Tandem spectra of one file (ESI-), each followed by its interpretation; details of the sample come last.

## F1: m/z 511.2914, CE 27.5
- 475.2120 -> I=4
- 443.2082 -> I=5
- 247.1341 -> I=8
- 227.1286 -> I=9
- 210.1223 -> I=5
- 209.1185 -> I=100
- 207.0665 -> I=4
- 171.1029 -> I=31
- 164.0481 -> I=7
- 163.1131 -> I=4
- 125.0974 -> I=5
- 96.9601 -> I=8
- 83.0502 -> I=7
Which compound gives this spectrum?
C27H43O9-; most likely C27H44O9 as [M-H]-. No structure assigned. Class: Fatty Acyls.
Annotated peaks: 83.0502 C5H7O-; 125.0974 C8H13O-; 163.1131 C11H15O-; 171.1029 C9H15O3-; 207.0665 C11H11O4-; 209.1185 C12H17O3-; 227.1286 C12H19O4-; 247.1341 C15H19O3-

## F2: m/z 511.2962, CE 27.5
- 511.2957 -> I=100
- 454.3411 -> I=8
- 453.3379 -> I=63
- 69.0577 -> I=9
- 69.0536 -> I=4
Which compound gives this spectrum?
No confident match or formula.

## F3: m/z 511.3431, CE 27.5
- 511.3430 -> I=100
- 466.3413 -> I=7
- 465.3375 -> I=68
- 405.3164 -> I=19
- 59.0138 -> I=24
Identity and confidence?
Ion formula C32H47O5-; adduct and structure open. Class: Prenol lipids.
Annotated peaks: 59.0138 C2H3O2-; 405.3164 C29H41O- loss of C3H6O4; 465.3375 C31H45O3- loss of CH2O2; 511.3430 precursor

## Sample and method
Species named by the depositors: Callistemon rigidus
MS platform: Q Exactive
Project: Reference metabolome of Callistemon rigidus, several tissues, redundant spectra removed
